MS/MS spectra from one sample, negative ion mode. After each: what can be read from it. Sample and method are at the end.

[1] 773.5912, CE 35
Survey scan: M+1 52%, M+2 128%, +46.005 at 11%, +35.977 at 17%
small peaks [up to 5%]: [116.062 110.108 109.065 [C7H9O-] 88.084]
mid-size peaks [5 to 20%]: [613.396 509.251 403.800 399.209 339.110 [C16H19O8-] 275.997 247.117 [C11H19O6-]]
big peaks [over 20%]: [773.591 [precursor] 727.479 595.383 594.382 511.362 [C29H51O7-] 509.347 [C29H49O7-] 463.287 462.284 281.247 [C18H33O2-] 279.232 [C18H31O2-] 229.107 [C11H17O5-] 173.081 [C8H13O4-] 111.081 [C7H11O-]]
Interpretation: The ion is C47H81O8-. Retention 454 s.

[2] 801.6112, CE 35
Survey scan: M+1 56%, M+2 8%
small peaks [up to 5%]: [469.315 349.233]
mid-size peaks [5 to 20%]: [733.559 [C43H78N2O5P-] 281.247 [C18H33O2-] 168.042 [C4H11NO4P-] 113.024 [C5H5O3-]]
big peaks [over 20%]: [741.588 [C42H82N2O6P-]]
Interpretation: Level 3: SM 38:2;O2 | C43H85N2O6P | [M+HCOO]-. Retention 458 s.

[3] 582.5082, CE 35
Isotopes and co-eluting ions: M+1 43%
small peaks [up to 5%]: [504.477 488.482 [C33H62NO-] 296.258 263.237 [C18H31O-] 255.232]
mid-size peaks [5 to 20%]: [506.493 [C33H64NO2-] 254.248 [C16H32NO-] 237.221 [C16H29O-]]
big peaks [over 20%]: [536.503 [C34H66NO3-] 280.263 [C18H34NO-]]
Interpretation: The ion is C35H68NO5-. Likely class: Sphingolipids. Retention 461 s.

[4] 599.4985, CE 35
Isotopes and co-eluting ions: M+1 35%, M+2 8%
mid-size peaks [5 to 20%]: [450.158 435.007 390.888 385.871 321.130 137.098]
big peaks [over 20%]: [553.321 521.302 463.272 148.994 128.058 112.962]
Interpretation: No annotation. Retention 461 s.

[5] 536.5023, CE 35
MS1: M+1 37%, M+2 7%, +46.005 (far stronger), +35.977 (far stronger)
small peaks [up to 5%]: [490.397 488.483 [C33H62NO-] 350.427 345.392 335.854 266.248 208.225 199.083 124.145 78.002]
mid-size peaks [5 to 20%]: [506.491 [C33H64NO2-] 504.476 [C33H62NO2-] 490.192 358.095 296.258 [C18H34NO2-] 263.236 [C18H31O-] 255.232 [C16H31O2-] 254.247 [C16H32NO-] 225.998]
big peaks [over 20%]: [536.503 [precursor] 280.263 [C18H34NO-] 237.221 [C16H29O-]]
Interpretation: C34H67NO3, [M-H]-: Cer 34:1;O2 or an isomer (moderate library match). Possibly an in-source product of scan 3. Retention 462 s.

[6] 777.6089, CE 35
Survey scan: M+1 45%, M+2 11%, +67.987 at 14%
mid-size peaks [5 to 20%]: [168.042 [C4H11NO4P-]]
big peaks [over 20%]: [717.588 [C40H82N2O6P-]]
Interpretation: Lipid SM 36:0;O2 (C41H85N2O6P, [M+HCOO]-); chains and positions are not fixed. Retention 463 s.

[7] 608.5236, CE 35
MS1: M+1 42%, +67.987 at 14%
small peaks [up to 5%]: [562.570 562.231 530.492 [C35H64NO2-] 282.278 [C18H36NO-] 261.221 235.205 [C16H27O-] 150.969]
mid-size peaks [5 to 20%]: [532.508 [C35H66NO2-] 514.498 [C35H64NO-] 306.278 [C20H36NO-] 265.252 [C18H33O-]]
big peaks [over 20%]: [562.518 [C36H68NO3-] 308.294 [C20H38NO-]]
Interpretation: The ion is C37H70NO5-. Retention 468 s.

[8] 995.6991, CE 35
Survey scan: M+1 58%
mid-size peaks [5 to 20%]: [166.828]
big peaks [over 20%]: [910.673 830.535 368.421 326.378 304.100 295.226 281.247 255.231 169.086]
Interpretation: Unknown. Retention 469 s.

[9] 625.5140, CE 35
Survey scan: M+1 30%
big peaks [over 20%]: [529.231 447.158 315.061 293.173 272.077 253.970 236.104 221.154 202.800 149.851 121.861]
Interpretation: No confident match or formula. Retention 469 s.

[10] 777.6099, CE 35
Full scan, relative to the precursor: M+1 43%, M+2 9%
small peaks [up to 5%]: [777.612 [precursor]]
mid-size peaks [5 to 20%]: [168.042 [C4H11NO4P-]]
big peaks [over 20%]: [717.588 [C40H82N2O6P-]]
Interpretation: Lipid SM 36:0;O2 (C41H85N2O6P, [M+HCOO]-); chains and positions are not fixed. Retention 470 s.

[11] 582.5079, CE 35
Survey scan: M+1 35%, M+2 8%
small peaks [up to 5%]: [575.710 571.428 546.024 521.322 488.481 357.870 347.983 323.842 316.259 296.257 263.237 [C18H31O-] 261.919 258.090 255.230 205.965 154.994 125.883 99.078]
mid-size peaks [5 to 20%]: [506.492 [C33H64NO2-] 254.248 [C16H32NO-] 237.221 [C16H29O-] 174.955]
big peaks [over 20%]: [536.503 [C34H66NO3-] 280.263 [C18H34NO-]]
Interpretation: The ion is C35H68NO5-. Likely class: Sphingolipids. Retention 472 s.

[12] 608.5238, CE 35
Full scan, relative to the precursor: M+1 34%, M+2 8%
small peaks [up to 5%]: [263.236 [C18H31O-] 191.043 154.150 92.110 84.043 81.985]
mid-size peaks [5 to 20%]: [532.512 [C35H66NO2-] 514.496 [C35H64NO-] 308.295 [C20H38NO-] 306.279 [C20H36NO-]]
big peaks [over 20%]: [562.518 [C36H68NO3-]]
Interpretation: The ion is C37H70NO5-. Retention 475 s.

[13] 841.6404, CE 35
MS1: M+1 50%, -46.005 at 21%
small peaks [up to 5%]: [821.587 530.104 520.811 496.514 465.425 441.074 259.826 253.101 198.883 198.070 184.024 137.844 135.133 129.824 129.137 118.928]
mid-size peaks [5 to 20%]: [795.562 168.042 [C4H11NO4P-]]
big peaks [over 20%]: [781.620 [C45H86N2O6P-]]
Interpretation: The ion is C47H90N2O8P-. Retention 475 s.

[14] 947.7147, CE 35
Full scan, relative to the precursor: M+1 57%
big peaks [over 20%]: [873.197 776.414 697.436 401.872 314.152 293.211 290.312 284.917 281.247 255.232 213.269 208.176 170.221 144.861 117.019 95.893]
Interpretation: Unknown. Retention 476 s.

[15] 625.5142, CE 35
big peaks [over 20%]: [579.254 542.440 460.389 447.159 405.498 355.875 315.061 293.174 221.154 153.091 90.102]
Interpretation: Not annotated. Retention 476 s.

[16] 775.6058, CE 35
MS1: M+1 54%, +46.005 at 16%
small peaks [up to 5%]: [138.126 132.864 131.832 114.854 108.106]
mid-size peaks [5 to 20%]: [729.481 715.571 694.107 597.384 596.381 595.379 539.392 [C31H55O7-] 537.378 [C31H53O7-] 530.340 513.378 [C29H53O7-] 462.287 332.407 261.134 [C12H21O6-] 255.231 [C16H31O2-] 201.113 [C10H17O4-] 199.096 [C10H15O4-] 187.096 [C9H15O4-] 155.107 [C9H15O2-] 139.112 [C9H15O-] 137.096 [C9H13O-]]
big peaks [over 20%]: [775.606 [precursor] 525.377 [C30H53O7-] 511.362 [C29H51O7-] 281.247 [C18H33O2-] 267.231 [C17H31O2-] 125.096 [C8H13O-]]
Interpretation: Tentative composition C47H83O8-. Retention 478 s.

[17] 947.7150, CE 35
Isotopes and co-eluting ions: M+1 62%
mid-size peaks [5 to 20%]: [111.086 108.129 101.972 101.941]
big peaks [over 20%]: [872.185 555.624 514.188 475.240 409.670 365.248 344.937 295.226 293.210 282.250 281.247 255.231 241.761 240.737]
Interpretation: Not annotated. Retention 479 s.

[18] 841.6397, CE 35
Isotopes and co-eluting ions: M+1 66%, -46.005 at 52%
small peaks [up to 5%]: [298.065 231.072 [C5H16N2O6P-] 157.888 156.107 151.105 135.915 131.900]
mid-size peaks [5 to 20%]: [806.239 777.547 705.493 689.782 494.403 478.526 449.536 440.771 413.965 303.232 [C20H31O2-] 168.042 [C4H11NO4P-]]
big peaks [over 20%]: [795.561 781.618 [C45H86N2O6P-]]
Interpretation: The ion is C47H90N2O8P-. Retention 481 s.

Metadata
Species: Homo sapiens
MS platform: Obitrap ID-X Tribrid
Sample: clinical group: deceased body donor; time: 872 days post-mortem; material: tibial bone; decomposition stage: Skeletonised; method: HILIC, negative ESI, metabolomics
Dataset: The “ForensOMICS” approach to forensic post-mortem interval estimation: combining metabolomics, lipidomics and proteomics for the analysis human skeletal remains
